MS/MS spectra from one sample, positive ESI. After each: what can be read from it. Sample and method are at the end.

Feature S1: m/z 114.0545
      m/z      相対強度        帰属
 114.0543       511 precursor
  97.0107       104
  96.0801        42
  96.0438        51 C5H6NO+
  86.0706       246
  86.0594      1000 C4H8NO+
  79.0536        39
  72.0439       108 C3H6NO+
  71.0315       128
  70.0646       106  C4H8N+
  70.0282        65 C3H4NO+
  69.0694        71
  68.0490       453  C4H6N+
  58.0647        49  C3H8N+
  57.0695        48
  56.0491        37
  55.0539        50   C4H7+
  55.0175       130  C3H3O+
Identity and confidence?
Ion formula C5H8NO2+; adduct and structure open. Retention time: 2.1 min.

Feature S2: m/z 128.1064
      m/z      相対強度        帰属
 128.1061       172 precursor
 110.0956        46 C7H12N+
 110.0592       106
 100.0749       615 C5H10NO+
  86.0594        65 C4H8NO+
  84.0801        49 C5H10N+
  83.0723        40
  82.0645      1000  C5H8N+
  80.0488        84  C5H6N+
  71.0724        46
  71.0486        39
  70.0646       818  C4H8N+
  68.0489        55  C4H6N+
  67.0411       129
  65.0380        54   C5H5+
  58.0647        36
  57.0443        70
  56.0491       107  C3H6N+
  55.0538       367   C4H7+
  55.0175        45  C3H3O+
  54.0334        78  C3H4N+
  53.0382        83   C4H5+
Best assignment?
Ion formula C7H14NO+; adduct and structure open. Retention time: 2.2 min.

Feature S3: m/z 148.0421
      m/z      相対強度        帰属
 148.0389       116
 130.0855        31
 120.0800        39
 120.0301        40
 102.0906       265
 102.0542       277 C4H8NO2+
  92.0488        30
  86.9893        46 C3H3OS+
  85.0278        46 C4H5O2+
  85.0100        80  C4H5S+
  84.0801        78 C5H10N+
  84.0437       178 C4H6NO+
  74.0594       211 C3H8NO+
  74.0231       381 C2H4NO2+
  74.0053        64 C2H4NS+
  65.0381        33
  59.0487       152  C3H7O+
  58.9946       174  C2H3S+
  58.0647       685  C3H8N+
  56.0491      1000  C3H6N+
Which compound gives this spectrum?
Ion formula C5H10NO2S+; adduct and structure open. Class: Carboxylic acids and derivatives. Retention time: 2.1 min.

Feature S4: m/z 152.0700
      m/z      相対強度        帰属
 152.0698       928 precursor
 134.0591       401 C8H8NO+
 124.0748       564 C7H10NO+
 124.0384       156 C6H6NO2+
 110.0592      1000 C6H8NO+
 109.0514       155 C6H7NO+•
 108.0435       299 C6H6NO+
 107.0484       235  C7H7O+
 106.0643       617  C7H8N+
  96.0801       270 C6H10N+
  96.0437       336 C5H6NO+
  95.0596       149
  94.0643       186  C6H8N+
  82.0645       368  C5H8N+
  80.0488       493  C5H6N+
  79.0536       415   C6H7+
  65.0381       164   C5H5+
  63.0060       469
  56.9643       236
  56.0490       746  C3H6N+
  55.9340       190
  55.0538       186   C4H7+
What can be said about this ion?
Ion formula C8H10NO2+; adduct and structure open. Retention time: 2.2 min.

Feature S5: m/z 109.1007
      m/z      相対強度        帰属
 109.1004       305 precursor
 107.0852        33
  95.0485        89
  94.0406       190
  91.0535        85
  90.9469       203
  82.0645        45
  81.0692       502   C6H9+
  81.0328       467
  80.0488        93
  79.0536       380   C6H7+
  77.0380        33
  72.9365       578
  69.0693        83   C5H9+
  68.0492        41
  67.0537      1000   C5H7+
  66.0459        41
  65.0381       157   C5H5+
  55.0538       287   C4H7+
  55.0174       162
  53.0382       947   C4H5+
  51.0226        39
Identity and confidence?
Ion formula C8H13+; adduct and structure open. Possibly formed in the source. Retention time: 2.1 min.

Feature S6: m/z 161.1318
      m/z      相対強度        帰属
 161.1316       395 precursor
 151.0444       140
 146.0716       174
 137.0401       177
 133.1003       366 C10H13+
 133.0337       519
 121.0337       151
 119.0847       524  C9H11+
 119.0293       345
 119.0181       142
 117.0691       151   C9H9+
 105.0691      1000   C8H9+
 105.0026       136
 103.0233       334
  93.0692       162   C7H9+
  91.0535       566   C7H7+
  84.9590       136
  81.0693       191   C6H9+
  79.0536       256   C6H7+
  67.0537       128   C5H7+
  56.9643       351
  55.0538       139   C4H7+
Annotation?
Ion formula C12H17+; adduct and structure open. Retention time: 2.2 min.

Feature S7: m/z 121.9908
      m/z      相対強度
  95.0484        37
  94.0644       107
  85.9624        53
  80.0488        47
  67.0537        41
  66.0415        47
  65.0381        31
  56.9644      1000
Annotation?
No confident match or formula. Retention time: 2.1 min.

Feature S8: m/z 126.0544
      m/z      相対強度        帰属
 126.0542       331 precursor
 108.0436       273 C6H6NO+
  98.0957        35
  98.0592       108 C5H8NO+
  84.0801        44
  84.0437       103 C4H6NO+
  83.0723       137
  82.0644        54  C5H8N+
  81.0328        68  C5H5O+
  80.0488      1000  C5H6N+
  70.0646       156  C4H8N+
  69.0568        81
  68.0489        57  C4H6N+
  56.9644        33
  56.0491       130  C3H6N+
  55.0538        62   C4H7+
  55.0412        39
  55.0174        55  C3H3O+
  53.0382       203   C4H5+
Annotation?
Ion formula C6H8NO2+; adduct and structure open. Retention time: 2.1 min.

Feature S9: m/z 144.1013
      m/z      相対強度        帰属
 144.1010       261 precursor
 129.9846        70
 129.0686        43
 126.0541       101
 115.0532        46
  98.0956       890 C6H12N+
  98.0593      1000 C5H8NO+
  96.0435        63 C5H6NO+
  88.0387        98 C3H6NO2+
  84.9590        43
  84.0801        87 C5H10N+
  84.0437       197 C4H6NO+
  72.0802        50 C4H10N+
  70.0646       638  C4H8N+
  69.0693        76   C5H9+
  69.0330        60  C4H5O+
  68.0489        54  C4H6N+
  56.9643        68
  56.0490       229  C3H6N+
  55.9341        45
  55.0538       204   C4H7+
  53.0383        43   C4H5+
Annotation?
Ion formula C7H14NO2+; adduct and structure open. Retention time: 2.2 min.

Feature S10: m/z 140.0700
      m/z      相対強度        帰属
 140.0695       275 precursor
 138.0541       100
 122.0591       224 C7H8NO+
 112.0748       139 C6H10NO+
 112.0384        91 C5H6NO2+
 108.0437        42 C6H6NO+
  96.0436        69 C5H6NO+
  95.0485        57  C6H7O+
  94.0644      1000  C6H8N+
  84.0801        59 C5H10N+
  84.0440        45 C4H6NO+
  82.0645        48  C5H8N+
  80.0488       192  C5H6N+
  70.0645        67  C4H8N+
  69.0441        68
  68.0489       113  C4H6N+
  67.0537        92   C5H7+
  56.9643       332
  56.0490        50  C3H6N+
  55.0537        55   C4H7+
  55.0175        49  C3H3O+
  53.0382        67   C4H5+
What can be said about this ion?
Ion formula C7H10NO2+; adduct and structure open. Retention time: 2.1 min.
Possible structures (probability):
deferiprone, Cc1c(O)c(=O)ccn1C as [M+H]+: 0.07
5-(hydroxymethyl)-1-methylpyrrole-2-carbaldehyde, Cn1c(C=O)ccc1CO as [M+H]+: 0.06
1,4-dimethylpyridin-1-ium-2,3-diol, Cc1cc[n+](C)c(O)c1O as [M+H]+: 0.03
other: 0.84

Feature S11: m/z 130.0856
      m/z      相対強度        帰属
 130.0855        36 precursor
  84.0801       444 C5H10N+
  84.0438      1000 C4H6NO+
  56.0491       193  C3H6N+
  55.0539        42   C4H7+
What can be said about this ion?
Ion C6H12NO2+, likely [M+H]+ of C6H11NO2; structure open. Class: Carboxylic acids and derivatives. Retention time: 2.1 min.
Possible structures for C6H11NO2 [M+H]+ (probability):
Pipecolic acid, O=C(O)C1CCCCN1: 0.42
other: 0.58

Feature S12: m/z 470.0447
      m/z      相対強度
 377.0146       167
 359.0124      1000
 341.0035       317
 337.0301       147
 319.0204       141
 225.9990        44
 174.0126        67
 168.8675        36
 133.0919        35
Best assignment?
Unknown. Retention time: 2.1 min.

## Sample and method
Organism or sample type: Homo sapiens
Instrument: Orbitrap Fusion Lumos
Preparation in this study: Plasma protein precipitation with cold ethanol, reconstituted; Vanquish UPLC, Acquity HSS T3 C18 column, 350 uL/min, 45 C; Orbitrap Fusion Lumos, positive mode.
Extract: cold ethanol protein precipitation
Material: plasma (NIST RM 8231 suite)
Method: C18 HSS T3, positive mode
Group: suite 1 material C
Dataset: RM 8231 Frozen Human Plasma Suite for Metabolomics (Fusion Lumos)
